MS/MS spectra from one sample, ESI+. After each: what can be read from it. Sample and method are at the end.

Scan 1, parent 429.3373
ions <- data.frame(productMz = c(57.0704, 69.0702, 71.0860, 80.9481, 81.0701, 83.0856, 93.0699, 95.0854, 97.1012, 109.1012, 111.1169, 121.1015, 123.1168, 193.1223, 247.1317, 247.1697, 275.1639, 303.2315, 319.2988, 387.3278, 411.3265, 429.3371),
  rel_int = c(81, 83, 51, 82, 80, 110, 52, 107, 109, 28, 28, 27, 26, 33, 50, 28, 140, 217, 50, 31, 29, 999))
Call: Ion formula C28H45O3+; adduct and structure open. RT 307 s.
Peaks: 429.3371 = precursor; 411.3265 = C28H43O2+ loss of H2O; 387.3278 = C26H43O2+ loss of C2H2O; 319.2988 = C22H39O+; 303.2315 = C20H31O2+; 275.1639 = C17H23O3+; 247.1697 = C16H23O2+; 193.1223 = C12H17O2+; 123.1168 = C9H15+; 121.1015 = C9H13+; 111.1169 = C8H15+; 109.1012 = C8H13+; 97.1012 = C7H13+; 95.0854 = C7H11+; 93.0699 = C7H9+; 83.0856 = C6H11+; 81.0701 = C6H9+; 71.0860 = C5H11+; 69.0702 = C5H9+; 57.0704 = C4H9+

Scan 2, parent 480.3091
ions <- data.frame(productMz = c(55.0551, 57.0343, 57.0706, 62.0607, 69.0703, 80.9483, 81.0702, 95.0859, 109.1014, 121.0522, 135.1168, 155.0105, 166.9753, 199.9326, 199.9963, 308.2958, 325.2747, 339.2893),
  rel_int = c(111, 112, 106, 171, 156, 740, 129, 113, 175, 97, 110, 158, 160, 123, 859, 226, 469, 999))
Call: Level 3: LPE 18:1 | C23H46NO7P | [M+H]+. RT 263 s.
Peaks: 339.2893 = C21H39O3+; 325.2747 = C20H37O3+; 308.2958 = C20H38NO+; 199.9963 = C3H7NO7P+; 155.0105 = C3H8O5P+; 135.1168 = C10H15+; 109.1014 = C8H13+; 95.0859 = C7H11+; 81.0702 = C6H9+; 69.0703 = C5H9+; 62.0607 = C2H8NO+; 57.0706 = C4H9+; 57.0343 = C3H5O+; 55.0551 = C4H7+

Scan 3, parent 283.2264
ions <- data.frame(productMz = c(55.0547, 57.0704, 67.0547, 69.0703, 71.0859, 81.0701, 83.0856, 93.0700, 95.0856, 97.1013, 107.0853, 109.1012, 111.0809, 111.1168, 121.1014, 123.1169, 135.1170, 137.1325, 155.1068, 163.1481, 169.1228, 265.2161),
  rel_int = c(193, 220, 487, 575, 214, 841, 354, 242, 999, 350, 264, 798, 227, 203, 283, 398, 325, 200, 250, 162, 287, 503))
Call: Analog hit: FA 16:1 | [M+H]+ | delta +27.9949 | +CO. That gives C17H30O3 ([M+H]+). Treat the relationship as a lead only. RT 267 s.
Peaks: 265.2161 = C17H29O2+ loss of H2O; 169.1228 = C10H17O2+; 163.1481 = C12H19+; 155.1068 = C9H15O2+; 137.1325 = C10H17+; 135.1170 = C10H15+; 123.1169 = C9H15+; 121.1014 = C9H13+; 111.1168 = C8H15+; 111.0809 = C7H11O+; 109.1012 = C8H13+; 107.0853 = C8H11+; 97.1013 = C7H13+; 95.0856 = C7H11+; 93.0700 = C7H9+; 83.0856 = C6H11+; 81.0701 = C6H9+; 71.0859 = C5H11+; 69.0703 = C5H9+; 67.0547 = C5H7+; 57.0704 = C4H9+; 55.0547 = C4H7+

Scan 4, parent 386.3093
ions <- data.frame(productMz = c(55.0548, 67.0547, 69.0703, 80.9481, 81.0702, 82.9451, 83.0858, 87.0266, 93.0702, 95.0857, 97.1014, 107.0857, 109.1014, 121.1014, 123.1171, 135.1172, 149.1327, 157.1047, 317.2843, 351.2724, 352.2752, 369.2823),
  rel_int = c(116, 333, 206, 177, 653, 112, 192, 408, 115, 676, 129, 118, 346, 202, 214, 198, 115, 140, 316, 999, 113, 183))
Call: Formula only (level 4): C22H43NO2S, [M+H]+. RT 289 s.
Peaks: 369.2823 = C22H41O2S+ loss of NH3; 351.2724 = C22H39OS+ loss of H2O + NH3; 317.2843 = C22H37O+ loss of H7NOS; 157.1047 = C9H17S+; 149.1327 = C11H17+; 135.1172 = C10H15+; 123.1171 = C9H15+; 121.1014 = C9H13+; 109.1014 = C8H13+; 107.0857 = C8H11+; 97.1014 = C7H13+; 95.0857 = C7H11+; 93.0702 = C7H9+; 87.0266 = C4H7S+; 83.0858 = C6H11+; 81.0702 = C6H9+; 69.0703 = C5H9+; 67.0547 = C5H7+; 55.0548 = C4H7+

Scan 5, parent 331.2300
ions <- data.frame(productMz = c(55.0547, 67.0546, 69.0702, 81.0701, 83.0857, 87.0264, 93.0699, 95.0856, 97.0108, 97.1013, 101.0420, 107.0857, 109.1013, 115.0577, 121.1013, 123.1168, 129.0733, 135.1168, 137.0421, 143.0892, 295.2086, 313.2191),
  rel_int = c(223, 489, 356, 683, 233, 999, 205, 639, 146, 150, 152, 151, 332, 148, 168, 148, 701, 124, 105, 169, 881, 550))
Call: Formula C18H34O3S ([M+H]+), rings plus double bonds: 2. No structure assigned. RT 258 s.
Peaks: 313.2191 = C18H33O2S+ loss of H2O; 295.2086 = C18H31OS+ loss of 2 H2O; 143.0892 = C8H15S+; 137.0421 = C8H9S+; 135.1168 = C10H15+; 129.0733 = C7H13S+; 123.1168 = C9H15+; 121.1013 = C9H13+; 115.0577 = C6H11S+; 109.1013 = C8H13+; 107.0857 = C8H11+; 101.0420 = C5H9S+; 97.1013 = C7H13+; 97.0108 = C5H5S+; 95.0856 = C7H11+; 93.0699 = C7H9+; 87.0264 = C4H7S+; 83.0857 = C6H11+; 81.0701 = C6H9+; 69.0702 = C5H9+; 67.0546 = C5H7+; 55.0547 = C4H7+

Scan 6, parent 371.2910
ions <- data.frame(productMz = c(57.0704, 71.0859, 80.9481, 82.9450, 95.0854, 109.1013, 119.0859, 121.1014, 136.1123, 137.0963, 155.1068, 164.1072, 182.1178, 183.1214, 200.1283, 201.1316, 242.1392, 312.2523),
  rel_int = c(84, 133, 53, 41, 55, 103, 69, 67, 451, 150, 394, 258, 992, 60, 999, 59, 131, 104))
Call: Ion formula C20H39N2O4+; adduct and structure open. Likely class: Fatty Acyls. RT 299 s.
Peaks: 312.2523 = C18H34NO3+ loss of C2H5NO; 242.1392 = C12H20NO4+; 200.1283 = C10H18NO3+; 182.1178 = C10H16NO2+; 164.1072 = C10H14NO+; 155.1068 = C9H15O2+; 137.0963 = C9H13O+; 136.1123 = C9H14N+; 121.1014 = C9H13+; 119.0859 = C9H11+; 109.1013 = C8H13+; 95.0854 = C7H11+; 71.0859 = C5H11+; 57.0704 = C4H9+

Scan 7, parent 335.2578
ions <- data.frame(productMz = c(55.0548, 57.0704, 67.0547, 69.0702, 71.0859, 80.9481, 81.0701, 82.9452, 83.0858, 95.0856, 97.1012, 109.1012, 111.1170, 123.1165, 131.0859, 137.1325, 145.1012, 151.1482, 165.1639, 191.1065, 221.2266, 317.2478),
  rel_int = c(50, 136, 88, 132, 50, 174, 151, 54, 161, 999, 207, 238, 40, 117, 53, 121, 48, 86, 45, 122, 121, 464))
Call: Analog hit: FA 20:2;O | [M+H-H2O]+ | delta +27.9949 | +CO. That gives C21H35O3+. The scaffold is a hypothesis. RT 314 s.
Peaks: 317.2478 = C21H33O2+ loss of H2O; 191.1065 = C12H15O2+; 165.1639 = C12H21+; 151.1482 = C11H19+; 145.1012 = C11H13+; 137.1325 = C10H17+; 131.0859 = C10H11+; 123.1165 = C9H15+; 111.1170 = C8H15+; 109.1012 = C8H13+; 97.1012 = C7H13+; 95.0856 = C7H11+; 83.0858 = C6H11+; 81.0701 = C6H9+; 71.0859 = C5H11+; 69.0702 = C5H9+; 67.0547 = C5H7+; 57.0704 = C4H9+; 55.0548 = C4H7+

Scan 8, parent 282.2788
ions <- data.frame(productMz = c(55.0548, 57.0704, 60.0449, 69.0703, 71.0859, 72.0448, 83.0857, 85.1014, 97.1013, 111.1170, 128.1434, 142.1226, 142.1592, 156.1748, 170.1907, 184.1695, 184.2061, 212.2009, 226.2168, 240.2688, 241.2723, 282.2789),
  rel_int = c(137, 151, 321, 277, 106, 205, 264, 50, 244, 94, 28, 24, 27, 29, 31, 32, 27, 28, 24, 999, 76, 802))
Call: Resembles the [M+H-H2O]+ spectrum of N-(10-hydroxy-10-methylundecyl)acetamide (CC(=O)NCCCCCCCCCC(C)(C)O, m/z 226.2165); the precursor differs by +C4H8. That gives C18H36NO+. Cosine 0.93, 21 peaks. RT 317 s.
Peaks: 282.2789 = precursor; 240.2688 = C16H34N+ loss of C2H2O; 226.2168 = C14H28NO+ loss of C4H8; 212.2009 = C13H26NO+ loss of C5H10; 184.2061 = C12H26N+ loss of C6H10O; 184.1695 = C11H22NO+ loss of C7H14; 170.1907 = C11H24N+; 156.1748 = C10H22N+; 142.1592 = C9H20N+; 142.1226 = C8H16NO+; 128.1434 = C8H18N+; 111.1170 = C8H15+; 97.1013 = C7H13+; 85.1014 = C6H13+; 83.0857 = C6H11+; 72.0448 = C3H6NO+; 71.0859 = C5H11+; 69.0703 = C5H9+; 60.0449 = C2H6NO+; 57.0704 = C4H9+; 55.0548 = C4H7+

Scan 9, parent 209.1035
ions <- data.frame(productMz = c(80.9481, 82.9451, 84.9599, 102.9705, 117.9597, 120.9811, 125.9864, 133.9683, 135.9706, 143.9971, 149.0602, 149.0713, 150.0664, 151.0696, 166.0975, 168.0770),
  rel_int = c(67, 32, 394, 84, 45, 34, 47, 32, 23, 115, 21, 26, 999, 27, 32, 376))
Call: No confident match or formula. RT 325 s.

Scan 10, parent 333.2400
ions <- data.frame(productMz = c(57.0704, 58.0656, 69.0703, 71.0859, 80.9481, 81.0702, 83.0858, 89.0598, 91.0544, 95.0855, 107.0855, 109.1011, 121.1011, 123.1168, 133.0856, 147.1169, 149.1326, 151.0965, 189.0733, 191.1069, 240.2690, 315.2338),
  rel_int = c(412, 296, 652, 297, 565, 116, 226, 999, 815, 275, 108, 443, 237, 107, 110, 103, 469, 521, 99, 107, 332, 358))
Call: Ion formula C19H34NaO3+; adduct and structure open. Another ion of the same compound would help confirm this. RT 307 s.
Peaks: 149.1326 = C11H17+; 147.1169 = C11H15+; 123.1168 = C9H15+; 121.1011 = C9H13+; 109.1011 = C8H13+; 107.0855 = C8H11+; 95.0855 = C7H11+; 91.0544 = C7H7+; 83.0858 = C6H11+; 81.0702 = C6H9+; 71.0859 = C5H11+; 69.0703 = C5H9+; 57.0704 = C4H9+

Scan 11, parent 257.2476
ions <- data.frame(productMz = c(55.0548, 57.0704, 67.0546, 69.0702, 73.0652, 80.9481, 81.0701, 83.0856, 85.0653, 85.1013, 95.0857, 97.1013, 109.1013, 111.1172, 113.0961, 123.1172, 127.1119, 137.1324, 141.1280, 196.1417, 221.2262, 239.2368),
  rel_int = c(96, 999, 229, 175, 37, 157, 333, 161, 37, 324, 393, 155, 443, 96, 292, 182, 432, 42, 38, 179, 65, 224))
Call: Ion C16H33O2+, likely [M+H]+ of C16H32O2; structure open. RT 278 s.
Peaks: 239.2368 = C16H31O+ loss of H2O; 221.2262 = C16H29+ loss of 2 H2O; 137.1324 = C10H17+; 127.1119 = C8H15O+; 123.1172 = C9H15+; 113.0961 = C7H13O+; 111.1172 = C8H15+; 109.1013 = C8H13+; 97.1013 = C7H13+; 95.0857 = C7H11+; 85.1013 = C6H13+; 83.0856 = C6H11+; 81.0701 = C6H9+; 69.0702 = C5H9+; 67.0546 = C5H7+; 57.0704 = C4H9+; 55.0548 = C4H7+

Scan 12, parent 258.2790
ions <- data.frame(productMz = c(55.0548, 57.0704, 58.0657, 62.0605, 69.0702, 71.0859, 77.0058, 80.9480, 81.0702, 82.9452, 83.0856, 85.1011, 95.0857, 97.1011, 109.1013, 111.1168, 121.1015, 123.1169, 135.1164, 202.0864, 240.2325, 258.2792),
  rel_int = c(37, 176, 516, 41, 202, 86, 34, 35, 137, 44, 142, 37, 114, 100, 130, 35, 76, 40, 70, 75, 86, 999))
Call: Ion formula C16H36NO+; adduct and structure open. RT 256 s.
Peaks: 258.2792 = precursor; 123.1169 = C9H15+; 111.1168 = C8H15+; 109.1013 = C8H13+; 97.1011 = C7H13+; 95.0857 = C7H11+; 85.1011 = C6H13+; 83.0856 = C6H11+; 81.0702 = C6H9+; 71.0859 = C5H11+; 69.0702 = C5H9+; 57.0704 = C4H9+; 55.0548 = C4H7+

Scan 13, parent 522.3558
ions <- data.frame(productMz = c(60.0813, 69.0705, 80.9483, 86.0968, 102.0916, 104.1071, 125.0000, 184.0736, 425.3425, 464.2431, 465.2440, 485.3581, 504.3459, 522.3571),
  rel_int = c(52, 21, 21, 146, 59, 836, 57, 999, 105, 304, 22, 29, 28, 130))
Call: Level 3: LPC 18:1 | C26H52NO7P | [M+H]+. RT 268 s.
Peaks: 522.3571 = precursor; 184.0736 = C5H15NO4P+; 125.0000 = C2H6O4P+; 104.1071 = C5H14NO+; 102.0916 = C5H12NO+; 86.0968 = C5H12N+; 60.0813 = C3H10N+

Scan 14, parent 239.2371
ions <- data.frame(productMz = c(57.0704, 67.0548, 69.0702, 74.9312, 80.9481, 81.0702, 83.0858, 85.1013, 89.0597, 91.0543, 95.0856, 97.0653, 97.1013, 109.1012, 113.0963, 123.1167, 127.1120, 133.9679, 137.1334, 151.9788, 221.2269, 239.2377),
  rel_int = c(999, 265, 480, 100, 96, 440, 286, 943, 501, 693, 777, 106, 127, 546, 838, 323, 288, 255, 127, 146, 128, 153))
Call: Ion formula C16H31O+; adduct and structure open. RT 278 s.
Peaks: 239.2377 = precursor; 221.2269 = C16H29+ loss of H2O; 137.1334 = C10H17+; 127.1120 = C8H15O+; 123.1167 = C9H15+; 113.0963 = C7H13O+; 109.1012 = C8H13+; 97.1013 = C7H13+; 97.0653 = C6H9O+; 95.0856 = C7H11+; 85.1013 = C6H13+; 83.0858 = C6H11+; 81.0702 = C6H9+; 69.0702 = C5H9+; 67.0548 = C5H7+; 57.0704 = C4H9+

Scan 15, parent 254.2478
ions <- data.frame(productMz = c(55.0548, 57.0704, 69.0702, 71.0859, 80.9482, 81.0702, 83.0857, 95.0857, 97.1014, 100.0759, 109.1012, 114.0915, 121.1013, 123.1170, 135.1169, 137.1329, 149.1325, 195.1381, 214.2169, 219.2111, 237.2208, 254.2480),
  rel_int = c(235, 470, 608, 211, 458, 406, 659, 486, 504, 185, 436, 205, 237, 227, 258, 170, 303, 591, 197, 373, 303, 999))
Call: Ion formula C16H32NO+; adduct and structure open. RT 277 s.
Peaks: 254.2480 = precursor; 237.2208 = C16H29O+ loss of NH3; 219.2111 = C16H27+ loss of H2O + NH3; 214.2169 = C13H28NO+ loss of C3H4; 137.1329 = C10H17+; 135.1169 = C10H15+; 123.1170 = C9H15+; 121.1013 = C9H13+; 114.0915 = C6H12NO+; 109.1012 = C8H13+; 100.0759 = C5H10NO+; 97.1014 = C7H13+; 95.0857 = C7H11+; 83.0857 = C6H11+; 81.0702 = C6H9+; 71.0859 = C5H11+; 69.0702 = C5H9+; 57.0704 = C4H9+; 55.0548 = C4H7+

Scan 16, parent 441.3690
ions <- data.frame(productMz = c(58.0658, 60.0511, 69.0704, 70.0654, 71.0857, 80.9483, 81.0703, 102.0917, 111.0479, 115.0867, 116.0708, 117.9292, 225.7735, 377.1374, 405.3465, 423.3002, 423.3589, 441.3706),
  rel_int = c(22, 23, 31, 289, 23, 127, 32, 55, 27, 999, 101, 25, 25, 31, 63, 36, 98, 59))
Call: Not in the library, but it fragments like FA 17:1 amide of ornithine offset by +58.0419 = +C3H6O. Likely C25H48N2O4, observed as [M+H]+. The link is tentative. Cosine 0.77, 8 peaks. RT 257 s.
Peaks: 441.3706 = precursor; 423.3589 = C25H47N2O3+ loss of H2O; 405.3465 = C25H45N2O2+ loss of 2 H2O; 116.0708 = C5H10NO2+; 115.0867 = C5H11N2O+; 102.0917 = C5H12NO+; 81.0703 = C6H9+; 71.0857 = C5H11+; 70.0654 = C4H8N+; 69.0704 = C5H9+; 58.0658 = C3H8N+

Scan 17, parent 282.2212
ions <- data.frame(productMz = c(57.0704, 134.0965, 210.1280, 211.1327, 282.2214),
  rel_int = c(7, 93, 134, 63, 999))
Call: Ion formula C20H28N+; adduct and structure open. RT 332 s.
Ranked candidates for C20H27N [M+H]+: N-phenyl-4-(2,4,4-trimethylpentan-2-yl)aniline, CC(C)(C)CC(C)(C)c1ccc(Nc2ccccc2)cc1, p=0.26; something else, p=0.74
Peaks: 282.2214 = precursor; 210.1280 = C15H16N+ loss of C5H12; 134.0965 = C9H12N+; 57.0704 = C4H9+

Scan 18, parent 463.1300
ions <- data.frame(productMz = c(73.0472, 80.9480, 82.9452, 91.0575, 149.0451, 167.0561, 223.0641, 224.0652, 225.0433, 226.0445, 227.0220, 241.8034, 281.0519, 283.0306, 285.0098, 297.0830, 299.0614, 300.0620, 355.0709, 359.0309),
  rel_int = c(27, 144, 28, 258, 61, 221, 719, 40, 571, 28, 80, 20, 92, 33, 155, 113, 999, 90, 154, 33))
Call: Ion formula C23H22F3N2O3S+; adduct and structure open. RT 310 s.
Peaks: 281.0519 = C16H7F2N2O+; 91.0575 = C4H11S+

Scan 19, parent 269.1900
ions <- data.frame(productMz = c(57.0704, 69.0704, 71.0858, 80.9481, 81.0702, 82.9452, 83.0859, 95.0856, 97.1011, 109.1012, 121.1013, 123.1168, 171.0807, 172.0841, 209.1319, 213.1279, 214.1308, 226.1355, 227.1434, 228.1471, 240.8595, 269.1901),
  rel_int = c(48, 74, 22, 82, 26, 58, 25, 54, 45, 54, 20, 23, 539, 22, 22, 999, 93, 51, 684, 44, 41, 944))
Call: Ion formula C19H25O+; adduct and structure open. RT 291 s.
Peaks: 269.1901 = precursor; 227.1434 = C16H19O+ loss of C3H6; 213.1279 = C15H17O+ loss of C4H8; 171.0807 = C12H11O+ loss of C7H14; 109.1012 = C8H13+; 97.1011 = C7H13+; 95.0856 = C7H11+; 69.0704 = C5H9+; 57.0704 = C4H9+

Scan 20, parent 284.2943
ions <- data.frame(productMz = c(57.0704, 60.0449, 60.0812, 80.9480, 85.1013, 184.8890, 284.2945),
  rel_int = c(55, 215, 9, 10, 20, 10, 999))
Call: Ion C18H38NO+, likely [M+H]+ of C18H37NO; structure open. RT 340 s.
Ranked candidates for C18H37NO [M+H]+: N-hexadecylacetamide, CCCCCCCCCCCCCCCCNC(C)=O, p=0.40; something else, p=0.60
Peaks: 284.2945 = precursor; 85.1013 = C6H13+; 60.0812 = C3H10N+; 60.0449 = C2H6NO+; 57.0704 = C4H9+

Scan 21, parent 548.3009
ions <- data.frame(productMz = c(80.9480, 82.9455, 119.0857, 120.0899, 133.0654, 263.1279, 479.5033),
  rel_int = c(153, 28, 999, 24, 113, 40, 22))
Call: Unknown. RT 326 s.

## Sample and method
Source given for the study: environmental samples
Instrument: Q Exactive
Preparation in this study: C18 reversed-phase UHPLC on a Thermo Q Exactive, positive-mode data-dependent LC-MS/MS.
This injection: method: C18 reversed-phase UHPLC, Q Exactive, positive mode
Title: EMP 500 Metabolomics
Accession: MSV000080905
